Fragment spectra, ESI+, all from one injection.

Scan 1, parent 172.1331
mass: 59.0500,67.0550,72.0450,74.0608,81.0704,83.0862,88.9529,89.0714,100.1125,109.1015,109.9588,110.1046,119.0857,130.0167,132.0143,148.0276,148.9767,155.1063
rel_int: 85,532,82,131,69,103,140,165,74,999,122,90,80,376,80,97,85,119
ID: The ion is C9H18NO2+. Estimated probability 1.00. Retention 0.9 min.
Peak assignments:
155.1063: C9H15O2+ loss of NH3
119.0857: C9H11+ loss of 2 H2O + NH3
109.1015: C8H13+ loss of CH5NO2
83.0862: C6H11+ loss of C3H7NO2
81.0704: C6H9+ loss of C3H9NO2
67.0550: C5H7+
59.0500: C3H7O+

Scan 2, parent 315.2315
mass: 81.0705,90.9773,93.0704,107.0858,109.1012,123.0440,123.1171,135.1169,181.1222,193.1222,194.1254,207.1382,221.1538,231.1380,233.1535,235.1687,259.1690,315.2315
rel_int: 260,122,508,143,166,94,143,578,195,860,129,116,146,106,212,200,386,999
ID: Ion C21H31O2+, likely [M+H]+ of C21H30O2; structure open. Estimated probability 0.95. Retention 1.0 min.
Candidates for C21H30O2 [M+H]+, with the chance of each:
delta9-Tetrahydrocannabinol, CCCCCc1cc(O)c2c(c1)OC(C)(C)C1CCC(C)=CC21 0.21
Cannabidiol, C=C(C)C1CCC(C)=CC1c1c(O)cc(CCCCC)cc1O 0.19
Isotetrahydrocannabinol, C=C(C)C1CCC2(C)CC1c1c(O)cc(CCCCC)cc1O2 0.04
C=C(C)C1CCC=C(C)C1c1c(O)cc(CCCCC)cc1O 0.04
CC=CC1CCC(C)=CC1c1c(O)cc(CCCCC)cc1O 0.04
none of these 0.48
Peak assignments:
315.2315: C21H31O2+ (precursor)
259.1690: C17H23O2+ loss of C4H8
235.1687: C15H23O2+ loss of C6H8
233.1535: C15H21O2+ loss of C6H10
231.1380: C15H19O2+ loss of C6H12
221.1538: C14H21O2+ loss of C7H10
207.1382: C13H19O2+
193.1222: C12H17O2+
181.1222: C11H17O2+
135.1169: C10H15+
123.1171: C9H15+
123.0440: C7H7O2+
109.1012: C8H13+
107.0858: C8H11+
93.0704: C7H9+
81.0705: C6H9+

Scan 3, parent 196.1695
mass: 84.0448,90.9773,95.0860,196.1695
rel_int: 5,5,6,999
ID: Ion C12H22NO+, likely [M+H]+ of C12H21NO; structure open. Estimated probability 0.90. Retention 1.0 min.
Peak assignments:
196.1695: C12H22NO+ (precursor)
95.0860: C7H11+
84.0448: C4H6NO+

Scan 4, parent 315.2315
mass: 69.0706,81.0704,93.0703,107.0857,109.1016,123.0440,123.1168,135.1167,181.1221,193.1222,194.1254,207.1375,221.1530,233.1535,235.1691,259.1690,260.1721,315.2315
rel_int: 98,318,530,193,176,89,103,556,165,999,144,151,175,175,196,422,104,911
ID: Ion C21H31O2+, likely [M+H]+ of C21H30O2; structure open. Estimated probability 0.95. Retention 1.0 min.
Candidates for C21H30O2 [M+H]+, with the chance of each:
delta9-Tetrahydrocannabinol, CCCCCc1cc(O)c2c(c1)OC(C)(C)C1CCC(C)=CC21 0.21
Cannabidiol, C=C(C)C1CCC(C)=CC1c1c(O)cc(CCCCC)cc1O 0.19
Isotetrahydrocannabinol, C=C(C)C1CCC2(C)CC1c1c(O)cc(CCCCC)cc1O2 0.04
C=C(C)C1CCC=C(C)C1c1c(O)cc(CCCCC)cc1O 0.04
CC=CC1CCC(C)=CC1c1c(O)cc(CCCCC)cc1O 0.04
none of these 0.48
Peak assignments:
315.2315: C21H31O2+ (precursor)
259.1690: C17H23O2+ loss of C4H8
235.1691: C15H23O2+ loss of C6H8
233.1535: C15H21O2+ loss of C6H10
221.1530: C14H21O2+ loss of C7H10
207.1375: C13H19O2+
193.1222: C12H17O2+
181.1221: C11H17O2+
135.1167: C10H15+
123.1168: C9H15+
123.0440: C7H7O2+
109.1016: C8H13+
107.0857: C8H11+
93.0703: C7H9+
81.0704: C6H9+
69.0706: C5H9+

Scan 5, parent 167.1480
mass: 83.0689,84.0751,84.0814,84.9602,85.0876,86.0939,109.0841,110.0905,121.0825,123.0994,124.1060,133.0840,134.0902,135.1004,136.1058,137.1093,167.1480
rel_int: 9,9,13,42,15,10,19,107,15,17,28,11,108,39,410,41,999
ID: No confident match or formula. Retention 1.0 min.

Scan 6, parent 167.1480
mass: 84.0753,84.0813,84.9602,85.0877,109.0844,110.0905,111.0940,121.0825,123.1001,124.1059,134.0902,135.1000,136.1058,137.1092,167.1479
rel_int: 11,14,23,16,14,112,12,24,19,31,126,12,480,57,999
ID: No confident match or formula. Retention 1.0 min.

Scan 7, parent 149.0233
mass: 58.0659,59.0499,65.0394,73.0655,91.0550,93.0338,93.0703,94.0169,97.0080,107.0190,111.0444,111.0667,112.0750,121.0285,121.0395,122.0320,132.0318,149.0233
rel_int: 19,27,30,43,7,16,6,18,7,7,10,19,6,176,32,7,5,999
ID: The ion is C8H5O3+. Estimated probability 1.00. Retention 1.1 min.
Peak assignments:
149.0233: C8H5O3+ (precursor)
121.0285: C7H5O2+ loss of CO
93.0338: C6H5O+ loss of C2O2
65.0394: C5H5+ loss of C3O3

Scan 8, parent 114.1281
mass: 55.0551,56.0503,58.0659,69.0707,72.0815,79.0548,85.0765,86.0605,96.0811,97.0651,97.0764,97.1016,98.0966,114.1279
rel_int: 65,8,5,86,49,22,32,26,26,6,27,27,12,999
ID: Ion C7H16N+, likely [M+H]+ of C7H15N; structure open. Estimated probability 0.94. Retention 1.1 min.
Candidates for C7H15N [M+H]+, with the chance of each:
Azocane, C1CCCNCCC1 0.06
2,6-Dimethylpiperidine, CC1CCCC(C)N1 0.05
2-ethylpiperidine, CCC1CCCCN1 0.05
2,4-dimethylpiperidine, CC1CCNC(C)C1 0.04
none of these 0.80
Peak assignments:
114.1279: C7H16N+ (precursor)
98.0966: C6H12N+ loss of CH4
97.1016: C7H13+ loss of NH3
72.0815: C4H10N+ loss of C3H6
69.0707: C5H9+ loss of C2H7N
58.0659: C3H8N+ loss of C4H8
56.0503: C3H6N+ loss of C4H10
55.0551: C4H7+ loss of C3H9N

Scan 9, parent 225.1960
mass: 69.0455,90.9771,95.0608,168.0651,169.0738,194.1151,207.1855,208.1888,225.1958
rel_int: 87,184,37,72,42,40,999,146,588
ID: Ion C13H25N2O+, likely [M+H]+ of C13H24N2O; structure open. Estimated probability 0.93. Retention 1.1 min.
Candidates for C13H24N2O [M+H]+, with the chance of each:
1-(1H-imidazol-2-yl)decan-1-ol, CCCCCCCCCC(O)c1ncc[nH]1 0.36
1-(1H-imidazol-2-yl)decan-2-ol, CCCCCCCCC(O)Cc1ncc[nH]1 0.12
CCCCCCCCCC(O)c1cnc[nH]1 (in silico) 0.04
none of these 0.48
Peak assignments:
225.1958: C13H25N2O+ (precursor)
207.1855: C13H23N2+ loss of H2O
69.0455: C3H5N2+

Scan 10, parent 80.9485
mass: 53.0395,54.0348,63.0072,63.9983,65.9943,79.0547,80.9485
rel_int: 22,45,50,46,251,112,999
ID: Unknown. Retention 1.1 min.

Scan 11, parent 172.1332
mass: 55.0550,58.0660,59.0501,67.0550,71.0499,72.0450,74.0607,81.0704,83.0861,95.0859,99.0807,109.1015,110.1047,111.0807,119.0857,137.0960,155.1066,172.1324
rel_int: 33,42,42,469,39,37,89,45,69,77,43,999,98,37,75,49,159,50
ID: Ion C9H18NO2+, likely [M+NH4]+ of C9H14O2; structure open. Estimated probability 0.93. Retention 1.1 min.
Peak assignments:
172.1324: C9H18NO2+ (precursor)
155.1066: C9H15O2+ loss of NH3
137.0960: C9H13O+ loss of H2O + NH3
119.0857: C9H11+ loss of 2 H2O + NH3
109.1015: C8H13+ loss of CH5NO2
99.0807: C6H11O+ loss of C3H7NO
95.0859: C7H11+ loss of C2H7NO2
83.0861: C6H11+ loss of C3H7NO2
81.0704: C6H9+ loss of C3H9NO2
67.0550: C5H7+
59.0501: C3H7O+

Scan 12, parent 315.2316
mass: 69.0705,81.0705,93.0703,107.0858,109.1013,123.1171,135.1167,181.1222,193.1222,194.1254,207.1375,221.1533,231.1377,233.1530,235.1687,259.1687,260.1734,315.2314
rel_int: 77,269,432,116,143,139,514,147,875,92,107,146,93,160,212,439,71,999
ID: Ion C21H31O2+, likely [M+H]+ of C21H30O2; structure open. Estimated probability 0.95. Retention 1.1 min.
Candidates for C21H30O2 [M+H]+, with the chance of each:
delta9-Tetrahydrocannabinol, CCCCCc1cc(O)c2c(c1)OC(C)(C)C1CCC(C)=CC21 0.21
Cannabidiol, C=C(C)C1CCC(C)=CC1c1c(O)cc(CCCCC)cc1O 0.19
Isotetrahydrocannabinol, C=C(C)C1CCC2(C)CC1c1c(O)cc(CCCCC)cc1O2 0.04
C=C(C)C1CCC=C(C)C1c1c(O)cc(CCCCC)cc1O 0.04
CC=CC1CCC(C)=CC1c1c(O)cc(CCCCC)cc1O 0.04
none of these 0.48
Peak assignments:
315.2314: C21H31O2+ (precursor)
259.1687: C17H23O2+ loss of C4H8
235.1687: C15H23O2+ loss of C6H8
233.1530: C15H21O2+ loss of C6H10
231.1377: C15H19O2+ loss of C6H12
221.1533: C14H21O2+ loss of C7H10
207.1375: C13H19O2+
193.1222: C12H17O2+
181.1222: C11H17O2+
135.1167: C10H15+
123.1171: C9H15+
109.1013: C8H13+
107.0858: C8H11+
93.0703: C7H9+
81.0705: C6H9+
69.0705: C5H9+

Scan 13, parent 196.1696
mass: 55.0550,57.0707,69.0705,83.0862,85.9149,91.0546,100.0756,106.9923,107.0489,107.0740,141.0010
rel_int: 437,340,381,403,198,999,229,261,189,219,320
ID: The ion is C12H22NO+. Estimated probability 0.99. Retention 1.2 min.
Peak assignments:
107.0489: C7H7O+ loss of C5H15N
100.0756: C5H10NO+ loss of C7H12
91.0546: C7H7+
83.0862: C6H11+
69.0705: C5H9+
57.0707: C4H9+
55.0550: C4H7+

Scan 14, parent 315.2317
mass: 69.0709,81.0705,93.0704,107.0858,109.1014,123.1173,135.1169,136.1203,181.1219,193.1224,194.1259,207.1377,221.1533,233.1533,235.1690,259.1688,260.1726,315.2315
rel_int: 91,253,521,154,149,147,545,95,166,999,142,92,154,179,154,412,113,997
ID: Ion C21H31O2+, likely [M+H]+ of C21H30O2; structure open. Estimated probability 0.95. Retention 1.2 min.
Candidates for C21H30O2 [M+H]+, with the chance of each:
delta9-Tetrahydrocannabinol, CCCCCc1cc(O)c2c(c1)OC(C)(C)C1CCC(C)=CC21 0.21
Cannabidiol, C=C(C)C1CCC(C)=CC1c1c(O)cc(CCCCC)cc1O 0.19
Isotetrahydrocannabinol, C=C(C)C1CCC2(C)CC1c1c(O)cc(CCCCC)cc1O2 0.04
C=C(C)C1CCC=C(C)C1c1c(O)cc(CCCCC)cc1O 0.04
CC=CC1CCC(C)=CC1c1c(O)cc(CCCCC)cc1O 0.04
none of these 0.48
Peak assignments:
315.2315: C21H31O2+ (precursor)
259.1688: C17H23O2+ loss of C4H8
235.1690: C15H23O2+ loss of C6H8
233.1533: C15H21O2+ loss of C6H10
221.1533: C14H21O2+ loss of C7H10
207.1377: C13H19O2+
193.1224: C12H17O2+
181.1219: C11H17O2+
135.1169: C10H15+
123.1173: C9H15+
109.1014: C8H13+
107.0858: C8H11+
93.0704: C7H9+
81.0705: C6H9+
69.0709: C5H9+

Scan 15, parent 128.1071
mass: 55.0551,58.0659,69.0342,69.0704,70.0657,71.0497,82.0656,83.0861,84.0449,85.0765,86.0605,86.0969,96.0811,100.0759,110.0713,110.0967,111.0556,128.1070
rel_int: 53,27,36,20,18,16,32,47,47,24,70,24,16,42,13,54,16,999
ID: The ion is C7H14NO+. Estimated probability 0.99. Retention 1.2 min.
Peak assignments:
128.1070: C7H14NO+ (precursor)
110.0967: C7H12N+ loss of H2O
100.0759: C5H10NO+ loss of C2H4
96.0811: C6H10N+ loss of CH4O
86.0969: C5H12N+ loss of C2H2O
86.0605: C4H8NO+ loss of C3H6
84.0449: C4H6NO+ loss of C3H8
83.0861: C6H11+ loss of CH3NO
82.0656: C5H8N+ loss of C2H6O
71.0497: C4H7O+ loss of C3H7N
70.0657: C4H8N+ loss of C3H6O
69.0704: C5H9+ loss of C2H5NO
69.0342: C4H5O+ loss of C3H9N
58.0659: C3H8N+ loss of C4H6O
55.0551: C4H7+ loss of C3H7NO

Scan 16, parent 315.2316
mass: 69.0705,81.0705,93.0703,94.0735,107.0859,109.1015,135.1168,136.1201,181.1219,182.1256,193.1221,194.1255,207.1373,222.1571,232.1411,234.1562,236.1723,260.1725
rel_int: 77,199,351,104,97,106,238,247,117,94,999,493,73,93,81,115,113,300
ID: Ion C21H31O2+, likely [M+H]+ of C21H30O2; structure open. Estimated probability 0.91. Retention 1.2 min.
Candidates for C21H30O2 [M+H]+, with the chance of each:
delta9-Tetrahydrocannabinol, CCCCCc1cc(O)c2c(c1)OC(C)(C)C1CCC(C)=CC21 0.20
Cannabidiol, C=C(C)C1CCC(C)=CC1c1c(O)cc(CCCCC)cc1O 0.19
Isotetrahydrocannabinol, C=C(C)C1CCC2(C)CC1c1c(O)cc(CCCCC)cc1O2 0.04
C=C(C)C1CCC=C(C)C1c1c(O)cc(CCCCC)cc1O 0.04
CC=CC1CCC(C)=CC1c1c(O)cc(CCCCC)cc1O 0.04
none of these 0.49
Peak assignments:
207.1373: C13H19O2+
193.1221: C12H17O2+
181.1219: C11H17O2+
135.1168: C10H15+
109.1015: C8H13+
107.0859: C8H11+
93.0703: C7H9+
81.0705: C6H9+
69.0705: C5H9+

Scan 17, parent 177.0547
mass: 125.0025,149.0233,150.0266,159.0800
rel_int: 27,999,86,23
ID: Monoethyl phthalate, CCOC(=O)c1ccccc1C(=O)O or a close isomer (C10H10O4, [M+H-H2O]+). Estimated probability 0.93. Retention 1.2 min.
Candidates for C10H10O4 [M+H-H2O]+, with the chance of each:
Monoethyl phthalate, CCOC(=O)c1ccccc1C(=O)O 0.46
none of these 0.54
Peak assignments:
149.0233: C8H5O3+ loss of C2H4

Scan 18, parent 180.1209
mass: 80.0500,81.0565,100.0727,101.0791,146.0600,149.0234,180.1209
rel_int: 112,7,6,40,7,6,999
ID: Unknown. Retention 1.3 min.

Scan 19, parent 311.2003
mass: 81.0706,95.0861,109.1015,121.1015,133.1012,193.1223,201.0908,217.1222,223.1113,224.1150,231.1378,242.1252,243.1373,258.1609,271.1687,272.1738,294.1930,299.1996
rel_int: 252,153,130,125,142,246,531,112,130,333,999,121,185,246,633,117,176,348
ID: The ion is C21H27O2+. Estimated probability 0.93. Retention 1.3 min.
Peak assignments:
271.1687: C18H23O2+ loss of C3H4
258.1609: C17H22O2+•
243.1373: C16H19O2+ loss of C5H8
231.1378: C15H19O2+ loss of C6H8
223.1113: C16H15O+ loss of C5H12O
217.1222: C14H17O2+ loss of C7H10
201.0908: C13H13O2+
193.1223: C12H17O2+
133.1012: C10H13+
121.1015: C9H13+
109.1015: C8H13+
95.0861: C7H11+
81.0706: C6H9+

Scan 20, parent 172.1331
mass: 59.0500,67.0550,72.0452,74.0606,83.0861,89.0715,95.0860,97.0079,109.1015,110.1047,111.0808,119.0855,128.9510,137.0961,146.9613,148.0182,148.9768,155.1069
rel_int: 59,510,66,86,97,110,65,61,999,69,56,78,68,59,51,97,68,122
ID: The ion is C9H18NO2+. Estimated probability 1.00. Retention 1.3 min.
Peak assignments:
155.1069: C9H15O2+ loss of NH3
137.0961: C9H13O+ loss of H2O + NH3
119.0855: C9H11+ loss of 2 H2O + NH3
111.0808: C7H11O+ loss of C2H7NO
109.1015: C8H13+ loss of CH5NO2
95.0860: C7H11+ loss of C2H7NO2
83.0861: C6H11+ loss of C3H7NO2
67.0550: C5H7+
59.0500: C3H7O+

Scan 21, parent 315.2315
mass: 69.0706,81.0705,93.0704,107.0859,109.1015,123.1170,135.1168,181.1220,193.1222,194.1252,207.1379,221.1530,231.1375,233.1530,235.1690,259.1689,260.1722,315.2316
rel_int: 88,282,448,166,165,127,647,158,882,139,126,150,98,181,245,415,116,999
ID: Ion C21H31O2+, likely [M+H]+ of C21H30O2; structure open. Estimated probability 0.95. Retention 1.3 min.
Candidates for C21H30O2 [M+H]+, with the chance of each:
delta9-Tetrahydrocannabinol, CCCCCc1cc(O)c2c(c1)OC(C)(C)C1CCC(C)=CC21 0.21
Cannabidiol, C=C(C)C1CCC(C)=CC1c1c(O)cc(CCCCC)cc1O 0.19
Isotetrahydrocannabinol, C=C(C)C1CCC2(C)CC1c1c(O)cc(CCCCC)cc1O2 0.04
C=C(C)C1CCC=C(C)C1c1c(O)cc(CCCCC)cc1O 0.04
CC=CC1CCC(C)=CC1c1c(O)cc(CCCCC)cc1O 0.04
none of these 0.48
Peak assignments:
315.2316: C21H31O2+ (precursor)
259.1689: C17H23O2+ loss of C4H8
235.1690: C15H23O2+ loss of C6H8
233.1530: C15H21O2+ loss of C6H10
231.1375: C15H19O2+ loss of C6H12
221.1530: C14H21O2+ loss of C7H10
207.1379: C13H19O2+
193.1222: C12H17O2+
181.1220: C11H17O2+
135.1168: C10H15+
123.1170: C9H15+
109.1015: C8H13+
107.0859: C8H11+
93.0704: C7H9+
81.0705: C6H9+
69.0706: C5H9+

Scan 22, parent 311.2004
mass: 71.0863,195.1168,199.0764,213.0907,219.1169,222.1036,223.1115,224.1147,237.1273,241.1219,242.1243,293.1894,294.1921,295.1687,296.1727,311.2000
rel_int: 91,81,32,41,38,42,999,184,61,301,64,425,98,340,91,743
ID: Cannabinol, CCCCCc1cc(O)c2c(c1)OC(C)(C)c1ccc(C)cc1-2 or a close isomer (C21H26O2, [M+H]+). Class: Benzopyrans. Estimated probability 0.98. Retention 1.3 min.
Candidates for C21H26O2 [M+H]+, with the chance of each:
Cannabinol, CCCCCc1cc(O)c2c(c1)OC(C)(C)c1ccc(C)cc1-2 0.36
Cannabinodiol, C=C(C)c1ccc(C)cc1-c1c(O)cc(CCCCC)cc1O 0.05
6,6,10-trimethyl-3-pentylbenzo[c]chromen-1-ol, CCCCCc1cc(O)c2c(c1)OC(C)(C)c1cccc(C)c1-2 0.04
none of these 0.55
Peak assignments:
311.2000: C21H27O2+ (precursor)
295.1687: C20H23O2+ loss of CH4
293.1894: C21H25O+ loss of H2O
241.1219: C16H17O2+ loss of C5H10
237.1273: C17H17O+ loss of C4H10O
223.1115: C16H15O+ loss of C5H12O
213.0907: C14H13O2+ loss of C7H14
195.1168: C15H15+
71.0863: C5H11+

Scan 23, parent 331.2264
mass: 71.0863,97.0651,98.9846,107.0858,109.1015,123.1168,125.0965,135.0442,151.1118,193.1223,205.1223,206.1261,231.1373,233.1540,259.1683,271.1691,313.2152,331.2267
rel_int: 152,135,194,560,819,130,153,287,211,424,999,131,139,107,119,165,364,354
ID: The ion is C21H31O3+. Estimated probability 1.00. Retention 1.3 min.
Peak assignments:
331.2267: C21H31O3+ (precursor)
313.2152: C21H29O2+ loss of H2O
271.1691: C18H23O2+ loss of C3H8O
259.1683: C17H23O2+ loss of C4H8O
233.1540: C15H21O2+ loss of C6H10O
231.1373: C15H19O2+
205.1223: C13H17O2+
193.1223: C12H17O2+
151.1118: C10H15O+
135.0442: C8H7O2+
125.0965: C8H13O+
123.1168: C9H15+
109.1015: C8H13+
107.0858: C8H11+
97.0651: C6H9O+
71.0863: C5H11+

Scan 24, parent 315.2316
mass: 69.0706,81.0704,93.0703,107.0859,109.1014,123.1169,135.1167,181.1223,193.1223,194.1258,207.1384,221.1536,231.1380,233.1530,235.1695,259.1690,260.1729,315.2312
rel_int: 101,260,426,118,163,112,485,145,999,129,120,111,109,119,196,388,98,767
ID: Ion C21H31O2+, likely [M+H]+ of C21H30O2; structure open. Estimated probability 0.95. Retention 1.4 min.
Candidates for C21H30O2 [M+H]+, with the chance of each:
delta9-Tetrahydrocannabinol, CCCCCc1cc(O)c2c(c1)OC(C)(C)C1CCC(C)=CC21 0.21
Cannabidiol, C=C(C)C1CCC(C)=CC1c1c(O)cc(CCCCC)cc1O 0.19
Isotetrahydrocannabinol, C=C(C)C1CCC2(C)CC1c1c(O)cc(CCCCC)cc1O2 0.04
C=C(C)C1CCC=C(C)C1c1c(O)cc(CCCCC)cc1O 0.04
CC=CC1CCC(C)=CC1c1c(O)cc(CCCCC)cc1O 0.04
none of these 0.48
Peak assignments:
315.2312: C21H31O2+ (precursor)
259.1690: C17H23O2+ loss of C4H8
235.1695: C15H23O2+ loss of C6H8
233.1530: C15H21O2+ loss of C6H10
231.1380: C15H19O2+ loss of C6H12
221.1536: C14H21O2+ loss of C7H10
207.1384: C13H19O2+
193.1223: C12H17O2+
181.1223: C11H17O2+
135.1167: C10H15+
123.1169: C9H15+
109.1014: C8H13+
107.0859: C8H11+
93.0703: C7H9+
81.0704: C6H9+
69.0706: C5H9+

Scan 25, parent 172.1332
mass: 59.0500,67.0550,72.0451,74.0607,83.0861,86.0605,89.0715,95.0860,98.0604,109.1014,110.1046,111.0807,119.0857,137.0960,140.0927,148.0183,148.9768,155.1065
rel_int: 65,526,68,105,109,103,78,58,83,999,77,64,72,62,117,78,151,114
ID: The ion is C9H18NO2+. Estimated probability 1.00. Retention 1.4 min.
Peak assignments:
155.1065: C9H15O2+ loss of NH3
137.0960: C9H13O+ loss of H2O + NH3
119.0857: C9H11+ loss of 2 H2O + NH3
111.0807: C7H11O+ loss of C2H7NO
109.1014: C8H13+ loss of CH5NO2
95.0860: C7H11+ loss of C2H7NO2
83.0861: C6H11+ loss of C3H7NO2
67.0550: C5H7+
59.0500: C3H7O+

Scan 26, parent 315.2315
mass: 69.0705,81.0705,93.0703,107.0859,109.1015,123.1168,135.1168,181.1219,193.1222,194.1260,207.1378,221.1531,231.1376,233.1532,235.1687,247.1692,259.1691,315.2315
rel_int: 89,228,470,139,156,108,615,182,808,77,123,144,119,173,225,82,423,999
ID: Ion C21H31O2+, likely [M+H]+ of C21H30O2; structure open. Estimated probability 0.95. Retention 1.5 min.
Candidates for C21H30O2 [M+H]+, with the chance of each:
delta9-Tetrahydrocannabinol, CCCCCc1cc(O)c2c(c1)OC(C)(C)C1CCC(C)=CC21 0.21
Cannabidiol, C=C(C)C1CCC(C)=CC1c1c(O)cc(CCCCC)cc1O 0.19
Isotetrahydrocannabinol, C=C(C)C1CCC2(C)CC1c1c(O)cc(CCCCC)cc1O2 0.04
C=C(C)C1CCC=C(C)C1c1c(O)cc(CCCCC)cc1O 0.04
CC=CC1CCC(C)=CC1c1c(O)cc(CCCCC)cc1O 0.04
none of these 0.48
Peak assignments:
315.2315: C21H31O2+ (precursor)
259.1691: C17H23O2+ loss of C4H8
247.1692: C16H23O2+ loss of C5H8
235.1687: C15H23O2+ loss of C6H8
233.1532: C15H21O2+ loss of C6H10
231.1376: C15H19O2+ loss of C6H12
221.1531: C14H21O2+ loss of C7H10
207.1378: C13H19O2+
193.1222: C12H17O2+
181.1219: C11H17O2+
135.1168: C10H15+
123.1168: C9H15+
109.1015: C8H13+
107.0859: C8H11+
93.0703: C7H9+
81.0705: C6H9+
69.0705: C5H9+

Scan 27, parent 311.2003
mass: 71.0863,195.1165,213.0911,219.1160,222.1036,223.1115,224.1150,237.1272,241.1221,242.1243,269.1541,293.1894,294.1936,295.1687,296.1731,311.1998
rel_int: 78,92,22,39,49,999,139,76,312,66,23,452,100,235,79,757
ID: Cannabinol, CCCCCc1cc(O)c2c(c1)OC(C)(C)c1ccc(C)cc1-2 or a close isomer (C21H26O2, [M+H]+). Class: Benzopyrans. Estimated probability 0.98. Retention 1.5 min.
Candidates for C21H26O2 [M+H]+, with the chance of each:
Cannabinol, CCCCCc1cc(O)c2c(c1)OC(C)(C)c1ccc(C)cc1-2 0.37
Cannabinodiol, C=C(C)c1ccc(C)cc1-c1c(O)cc(CCCCC)cc1O 0.05
6,6,10-trimethyl-3-pentylbenzo[c]chromen-1-ol, CCCCCc1cc(O)c2c(c1)OC(C)(C)c1cccc(C)c1-2 0.04
none of these 0.54
Peak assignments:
311.1998: C21H27O2+ (precursor)
295.1687: C20H23O2+ loss of CH4
293.1894: C21H25O+ loss of H2O
241.1221: C16H17O2+ loss of C5H10
237.1272: C17H17O+ loss of C4H10O
223.1115: C16H15O+ loss of C5H12O
195.1165: C15H15+
71.0863: C5H11+

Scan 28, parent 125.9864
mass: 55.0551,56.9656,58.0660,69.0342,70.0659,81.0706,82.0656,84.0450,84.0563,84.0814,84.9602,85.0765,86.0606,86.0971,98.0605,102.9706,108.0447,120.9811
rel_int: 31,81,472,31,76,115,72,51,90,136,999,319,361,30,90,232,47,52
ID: No annotation. Retention 1.5 min.

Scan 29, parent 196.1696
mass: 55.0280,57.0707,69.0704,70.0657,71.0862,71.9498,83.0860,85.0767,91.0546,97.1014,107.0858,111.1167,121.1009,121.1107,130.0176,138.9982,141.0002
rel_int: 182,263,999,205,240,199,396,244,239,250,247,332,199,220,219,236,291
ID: The ion is C12H22NO+. Estimated probability 0.92. Retention 1.5 min.
Candidates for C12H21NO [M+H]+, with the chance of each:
Cornifronin A, CCCCC(C)C=C(C)C=CC(N)=O 0.17
none of these 0.83
Peak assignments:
121.1009: C9H13+ loss of C3H9NO
111.1167: C8H15+ loss of C4H7NO
107.0858: C8H11+ loss of C4H11NO
97.1014: C7H13+ loss of C5H9NO
91.0546: C7H7+
83.0860: C6H11+
71.0862: C5H11+
70.0657: C4H8N+
69.0704: C5H9+
57.0707: C4H9+

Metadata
Study organism: Water
This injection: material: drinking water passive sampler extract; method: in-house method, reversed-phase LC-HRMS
